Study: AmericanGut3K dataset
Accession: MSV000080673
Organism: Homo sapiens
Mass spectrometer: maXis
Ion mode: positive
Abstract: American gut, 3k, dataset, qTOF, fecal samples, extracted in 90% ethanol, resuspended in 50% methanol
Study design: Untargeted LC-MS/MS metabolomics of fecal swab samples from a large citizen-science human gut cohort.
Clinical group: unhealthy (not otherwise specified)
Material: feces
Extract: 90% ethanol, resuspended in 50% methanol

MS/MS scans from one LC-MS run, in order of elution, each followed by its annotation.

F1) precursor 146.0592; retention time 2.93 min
(91.0499; 2)
(106.0086; 1)
(117.0579; 11) (C8H7N+•)
(118.0644; 79) (C8H8N+)
(124.0137; 2)
(128.0358; 2)
(136.1274; 4)
(146.0585; 100) (C9H8NO+ precursor)
-> The ion is C9H8NO+.

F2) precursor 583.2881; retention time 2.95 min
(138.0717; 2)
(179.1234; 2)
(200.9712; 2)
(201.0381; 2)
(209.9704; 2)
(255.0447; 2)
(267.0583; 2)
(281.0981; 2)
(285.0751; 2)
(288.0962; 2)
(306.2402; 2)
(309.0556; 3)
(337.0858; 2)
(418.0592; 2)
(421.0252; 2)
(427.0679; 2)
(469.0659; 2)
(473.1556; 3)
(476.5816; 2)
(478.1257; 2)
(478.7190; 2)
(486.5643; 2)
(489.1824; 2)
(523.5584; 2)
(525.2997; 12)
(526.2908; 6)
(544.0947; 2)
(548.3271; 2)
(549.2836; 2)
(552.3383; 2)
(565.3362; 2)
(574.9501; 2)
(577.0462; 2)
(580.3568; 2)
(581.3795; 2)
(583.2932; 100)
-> Unassigned.

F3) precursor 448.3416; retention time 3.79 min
(128.0698; 6) (C6H10NO2+)
(147.1183; 2)
(161.1350; 2)
(162.1331; 1)
(255.2114; 1)
(428.3127; 4)
(430.2352; 2)
(430.3316; 100) (C27H44NO3+)
(430.9709; 1)
(431.3357; 23)
(432.3372; 6)
(448.3438; 14) (C27H46NO4+ precursor)
-> The ion is C27H46NO4+. Class: Steroids and steroid derivatives.

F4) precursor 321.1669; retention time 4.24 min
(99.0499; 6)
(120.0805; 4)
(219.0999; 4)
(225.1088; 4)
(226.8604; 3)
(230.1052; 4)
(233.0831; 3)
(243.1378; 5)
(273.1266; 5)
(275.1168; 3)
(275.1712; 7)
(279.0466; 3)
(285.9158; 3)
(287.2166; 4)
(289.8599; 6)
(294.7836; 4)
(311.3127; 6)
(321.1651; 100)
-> No confident match or formula.

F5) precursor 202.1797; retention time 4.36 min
(95.0891; 1)
(97.0916; 1)
(141.0159; 1)
(145.8535; 1)
(156.1717; 2)
(174.1851; 27) (C10H24NO+)
(175.1866; 1)
(176.0408; 1)
(184.1701; 14) (C11H22NO+)
(184.2010; 1)
(185.1739; 2)
(202.1803; 100) (C11H24NO2+ precursor)
-> C11H24NO2+; most likely C11H23NO2 as [M+H]+. No structure assigned.
Structure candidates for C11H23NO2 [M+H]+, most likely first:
- CCCCCCCCN(C=O)CCO (in silico) 0.18
- other 0.82

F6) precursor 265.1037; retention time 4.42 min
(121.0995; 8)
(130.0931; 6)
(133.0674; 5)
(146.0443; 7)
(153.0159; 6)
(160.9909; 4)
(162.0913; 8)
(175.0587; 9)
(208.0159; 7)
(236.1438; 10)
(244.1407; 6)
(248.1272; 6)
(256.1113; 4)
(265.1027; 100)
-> Unassigned.

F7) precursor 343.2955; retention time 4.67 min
(95.0849; 6) (C7H11+)
(119.0832; 6)
(132.9782; 6)
(141.0667; 6)
(145.1010; 6) (C11H13+)
(157.0066; 6)
(159.1194; 8)
(178.9713; 5)
(187.1585; 7)
(188.1472; 8)
(224.0851; 10)
(227.1380; 6)
(240.1281; 7)
(240.2327; 100) (C15H30NO+)
(241.2363; 20)
(242.2357; 5)
(249.2585; 6) (C18H33+)
(253.1880; 8)
(255.0481; 7)
(258.9549; 4)
(262.1001; 9)
(262.1862; 9)
(271.0410; 6)
(274.0274; 8)
(284.1779; 6)
(296.0300; 9)
(303.9291; 7)
(321.0639; 8)
(325.2615; 7)
(341.1195; 13)
(341.2137; 4)
(343.2930; 8) (C19H39N2O3+ precursor)
-> The ion is C19H39N2O3+. Class: Carboxylic acids and derivatives.

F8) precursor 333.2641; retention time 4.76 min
(81.0630; 10)
(85.0631; 8)
(85.1012; 8) (C6H13+)
(109.0957; 11)
(123.1187; 7)
(127.1110; 33) (C8H15O+)
(131.0825; 7)
(141.0889; 8)
(145.0942; 10)
(148.1268; 11)
(155.0984; 13)
(163.1081; 7)
(169.0830; 7)
(173.1315; 7) (C13H17+)
(187.1211; 11)
(195.1335; 8)
(201.1482; 32) (C11H21O3+)
(203.1272; 19) (C10H19O4+)
(204.1319; 8)
(237.1842; 12) (C15H25O2+)
(241.2025; 8)
(251.1426; 9)
(255.2074; 11)
(257.1905; 9)
(261.2203; 15) (C18H29O+)
(279.1889; 8)
(279.2321; 100) (C18H31O2+)
(280.2425; 21)
(289.1086; 9)
(291.2694; 10)
(292.8362; 13)
(297.2434; 29) (C18H33O3+)
(298.2281; 7)
(308.2457; 7)
(315.2434; 8)
(331.2221; 7)
-> The ion is C18H37O5+. Class: Fatty Acyls.
Structure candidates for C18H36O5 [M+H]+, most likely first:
- Isophloionolic acid, O=C(O)CCCCCCCC(O)C(O)CCCCCCCCO 0.21
- 9,10,13-trihydroxystearic acid, CCCCCC(O)CCC(O)C(O)CCCCCCCC(=O)O 0.06
- 9,10,12-trihydroxyoctadecanoic acid, CCCCCCC(O)CC(O)C(O)CCCCCCCC(=O)O 0.05
- 9,10,14-trihydroxyoctadecanoic acid, CCCCC(O)CCCC(O)C(O)CCCCCCCC(=O)O 0.04
- other 0.64

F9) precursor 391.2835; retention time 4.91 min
(95.0852; 3)
(139.1106; 6) (C9H15O+)
(145.1002; 4) (C11H13+)
(149.0967; 5) (C10H13O+)
(149.1331; 5) (C11H17+)
(161.1326; 4)
(173.1330; 6) (C13H17+)
(175.1475; 6) (C13H19+)
(177.1326; 3)
(187.1478; 8) (C14H19+)
(191.1051; 4)
(193.1202; 4)
(197.1313; 4)
(201.1252; 4)
(215.1738; 10)
(225.1657; 5)
(229.1644; 3)
(245.1528; 12) (C16H21O2+)
(253.1995; 4)
(281.1837; 5)
(309.2612; 12)
(327.2667; 17) (C23H35O+)
(328.2722; 9)
(333.1734; 4)
(337.2485; 9)
(338.2663; 5)
(353.2697; 4) (C21H37O4+)
(355.2640; 48) (C24H35O2+)
(356.2654; 12)
(360.2366; 4)
(373.2307; 4)
(373.2744; 100) (C24H37O3+)
(374.2790; 15)
(389.2294; 7)
(389.2686; 6)
(391.2846; 33) (C24H39O4+ precursor)
-> The ion is C24H39O4+.

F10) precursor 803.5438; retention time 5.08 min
(103.0379; 3)
(129.0728; 3)
(144.0774; 3)
(145.0959; 3)
(165.8113; 4)
(199.1297; 8) (C9H20NaO3+)
(237.0573; 3)
(263.0487; 3)
(293.1219; 3)
(304.1631; 3)
(332.9489; 3)
(355.2645; 6) (C24H35O2+)
(372.9210; 4)
(375.2489; 3)
(392.2915; 4)
(398.3180; 4)
(409.3139; 3)
(410.3158; 3)
(411.1950; 4)
(412.2501; 4)
(413.2652; 100)
(414.2683; 38)
(415.2729; 7)
(417.2242; 3)
(418.2036; 3)
(431.2790; 3)
(498.3718; 4)
(607.7932; 3)
(688.9708; 3)
(731.4148; 3)
(765.3605; 3)
(778.3743; 3)
(781.8394; 3)
(785.3457; 3)
(800.3167; 3)
(803.5406; 19) (C48H76NaO8+ precursor)
-> The ion is C48H76NaO8+.

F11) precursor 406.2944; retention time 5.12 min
(81.0692; 7) (C6H9+)
(93.0697; 5) (C7H9+)
(105.0679; 5)
(121.1006; 5) (C9H13+)
(132.0673; 6)
(145.1009; 11) (C11H13+)
(147.1165; 20) (C11H15+)
(148.1200; 5)
(149.1328; 26) (C11H17+)
(165.1281; 5) (C11H17O+)
(185.1297; 9)
(197.1312; 6) (C15H17+)
(201.1604; 5)
(209.1337; 7)
(211.1529; 5)
(213.1628; 11) (C16H21+)
(245.1468; 6)
(269.1725; 7) (C15H25O4+)
(307.2467; 9)
(308.2519; 11)
(309.2146; 5)
(325.2501; 75) (C23H33O+)
(326.2556; 32)
(329.1968; 15)
(335.2432; 6)
(336.2448; 6)
(353.2446; 21) (C24H33O2+)
(354.2373; 7)
(369.1519; 5)
(371.2556; 100) (C24H35O3+)
(372.2633; 22) (C24H36O3+•)
(373.2676; 8)
(389.2005; 6)
(389.2698; 79) (C24H37O4+)
(390.2693; 12)
(406.2948; 10) (C24H40NO4+ precursor)
-> C24H40NO4+; most likely C24H36O4 as [M+NH4]+. No structure assigned. Class: Steroids and steroid derivatives.
Structure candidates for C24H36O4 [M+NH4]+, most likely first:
- 3,12-Diketocholanic acid, CC(CCC(=O)O)C1CCC2C3CCC4CC(=O)CCC4(C)C3CC(=O)C12C 0.40
- 3,7-Diketocholanic acid, CC(CCC(=O)O)C1CCC2C3C(=O)CC4CC(=O)CCC4(C)C3CCC12C 0.03
- other 0.57

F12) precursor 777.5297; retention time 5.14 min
(147.1140; 2)
(148.1203; 2)
(159.1137; 4)
(161.1356; 2)
(185.1290; 4)
(199.1491; 6)
(211.1470; 3)
(213.1628; 4)
(231.1734; 3)
(243.1354; 5)
(257.1498; 2)
(271.1674; 3)
(307.2434; 3)
(308.2434; 2)
(323.2381; 2)
(324.2439; 2)
(325.2518; 44) (C23H33O+)
(326.2556; 11)
(335.2375; 5) (C24H31O+)
(336.2376; 2)
(353.2471; 12) (C24H33O2+)
(354.2474; 3)
(371.1794; 2)
(371.2579; 95) (C24H35O3+)
(372.2593; 34)
(373.2612; 4)
(387.2206; 5)
(389.1982; 2)
(389.2679; 100) (C24H37O4+)
(390.2683; 24)
(391.2404; 4)
(391.2746; 5)
(427.2126; 2)
(445.2231; 4) (C25H33O7+)
(757.3972; 5)
(758.4093; 2)
-> The ion is C48H73O8+. Class: Steroids and steroid derivatives.

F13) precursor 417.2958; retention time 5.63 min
(79.0555; 2)
(88.0408; 2)
(91.0515; 2)
(106.0499; 34) (C3H8NO3+)
(107.0524; 2)
(116.0353; 2)
(117.0420; 2)
(128.0678; 2)
(135.1151; 2)
(145.0598; 32) (C5H9N2O3+)
(161.0878; 2)
(163.0717; 15) (C5H11N2O4+)
(187.0691; 3)
(195.1722; 2)
(195.2135; 2)
(219.2182; 3)
(221.1513; 3)
(237.1851; 2)
(237.2207; 14) (C16H29O+)
(238.2241; 3)
(255.2320; 2)
(266.2465; 11) (C17H32NO+)
(284.2612; 8)
(294.2530; 2)
(312.1664; 3)
(312.2523; 100) (C18H34NO3+)
(313.2567; 19)
(381.2779; 5)
(397.2726; 2)
(398.2915; 2)
(399.2860; 46) (C21H39N2O5+)
(400.2888; 11)
(401.2915; 2)
(415.1782; 2)
(415.2719; 3)
(417.2987; 6) (C21H41N2O6+ precursor)
-> C21H41N2O6+; most likely C21H40N2O6 as [M+H]+. No structure assigned.
Structure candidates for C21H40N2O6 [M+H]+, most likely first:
- CCCCCCCCCCCCCC(O)CC(=O)NCC(=O)NC(CO)C(=O)O (in silico) 0.20
- CC(C)CCCCCCCCCCC(O)CC(=O)NCC(=O)NC(CO)C(=O)O (in silico) 0.04
- other 0.76

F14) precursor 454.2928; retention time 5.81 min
(83.0844; 2)
(142.0250; 1)
(155.0083; 2)
(198.0523; 3)
(216.0648; 4)
(239.2385; 1)
(282.2784; 7) (C18H36NO+)
(283.2830; 1)
(313.2739; 100) (C19H37O3+)
(314.2778; 18)
(393.2417; 6) (C19H38O6P+)
(394.2397; 2)
(395.2447; 1)
(436.2829; 16) (C21H43NO6P+)
(437.2843; 5)
(452.2316; 2)
(454.2932; 58) (C21H45NO7P+ precursor)
-> [M+H]+ of LPE 16:0, C21H44NO7P (rule-based lipid annotation). Branching and the place of the chain on the backbone are not determined.

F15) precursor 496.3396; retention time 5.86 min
(81.0672; 1)
(86.0956; 2)
(87.0472; 1)
(89.0605; 1)
(104.1066; 17) (C5H14NO+)
(105.1095; 2)
(124.9813; 1)
(124.9996; 7) (C2H6O4P+)
(133.0838; 2)
(155.0082; 2)
(162.0966; 1)
(169.1040; 1)
(177.1144; 1)
(184.0727; 66) (C5H15NO4P+)
(185.0771; 3)
(188.1044; 2)
(189.0917; 1)
(191.1784; 1)
(203.1330; 1)
(243.0159; 1)
(258.1084; 1)
(313.2754; 3)
(339.4084; 1)
(339.7494; 1)
(419.1806; 1)
(419.2583; 2)
(435.2679; 1)
(440.3340; 1)
(446.3200; 1)
(460.3557; 1)
(477.3628; 1)
(478.3283; 5) (C24H49NO6P+)
(479.3334; 1)
(487.3736; 1)
(494.3073; 1)
(496.3394; 100) (C24H51NO7P+ precursor)
-> lysophosphatidylcholine; LPC 16:0; C24H50NO7P; [M+H]+.

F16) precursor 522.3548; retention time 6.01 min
(86.0865; 8)
(95.0839; 9)
(104.1055; 36)
(105.1104; 8)
(111.0623; 8)
(115.0533; 9) (C9H7+)
(124.9978; 24)
(129.0696; 9) (C10H9+)
(133.1011; 20) (C10H13+)
(147.1170; 12) (C11H15+)
(161.1319; 8) (C12H17+)
(164.1458; 8)
(165.1511; 9)
(184.0739; 80) (C5H15NO4P+)
(203.1786; 46) (C15H23+)
(204.1926; 8)
(235.1775; 11)
(242.2161; 9)
(247.9648; 9)
(261.2200; 8) (C18H29O+)
(262.2296; 8)
(339.2884; 18) (C21H39O3+)
(343.2276; 13)
(354.3066; 10)
(383.2353; 15)
(403.2492; 13)
(403.2713; 12)
(406.2265; 8)
(411.0923; 9)
(443.2557; 14)
(461.2649; 12)
(463.2722; 15)
(465.2511; 11)
(486.2765; 8)
(520.2879; 10)
(522.3544; 100) (C26H53NO7P+ precursor)
-> Fragments are those of a lysophosphatidylcholine. Mass fits LPC 18:1, C26H52NO7P, as [M+H]+.

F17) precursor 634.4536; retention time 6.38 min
(87.0445; 7) (C4H7O2+)
(89.0588; 11) (C4H9O2+)
(103.0354; 3)
(121.0614; 7)
(121.0999; 3) (C9H13+)
(133.0849; 20) (C6H13O3+)
(134.0903; 4)
(135.0787; 6)
(149.0931; 3)
(165.0899; 5) (C10H13O2+)
(177.1085; 11)
(187.1477; 4) (C14H19+)
(193.1208; 3) (C12H17O2+)
(199.0948; 3) (C10H15O4+)
(215.0877; 3)
(221.1397; 6) (C13H19NO2+•)
(243.1162; 3) (C19H15+)
(247.2065; 21) (C17H27O+)
(273.2234; 4)
(291.2316; 14) (C19H31O2+)
(335.2578; 4) (C21H35O3+)
(355.2256; 4)
(459.2703; 3)
(477.2247; 3)
(519.2905; 4)
(553.2989; 4)
(559.3355; 3)
(577.3438; 7)
(578.3403; 3)
(579.3193; 4)
(617.4242; 20) (C33H61O10+)
(618.4305; 4)
(631.4390; 5)
(632.4125; 5)
(632.4435; 6)
(634.4531; 100) (C33H64NO10+ precursor)
-> The ion is C33H64NO10+.

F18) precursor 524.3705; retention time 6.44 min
(85.0975; 3)
(86.0951; 3)
(89.0571; 5)
(104.1065; 17) (C5H14NO+)
(117.0720; 2)
(120.0834; 2)
(124.9999; 9) (C2H6O4P+)
(133.0863; 3)
(144.0750; 3)
(166.0651; 3)
(166.0834; 2)
(169.1963; 2)
(177.1098; 2)
(184.0733; 85) (C5H15NO4P+)
(185.0759; 2)
(188.1036; 3)
(232.1329; 4) (C14H18NO2+)
(240.0994; 2)
(253.2182; 2)
(284.1837; 3)
(285.2682; 2)
(323.2413; 2)
(325.2627; 3)
(341.2958; 2)
(377.2167; 3)
(405.2530; 3)
(465.2856; 2)
(481.2608; 3)
(506.3588; 3)
(507.3566; 3)
(508.3614; 2)
(510.4438; 2)
(521.3115; 21)
(521.8376; 2)
(522.3140; 10)
(524.3737; 100) (C26H55NO7P+ precursor)
-> [M+H]+ of LPC 18:0, C26H54NO7P (rule-based lipid annotation).
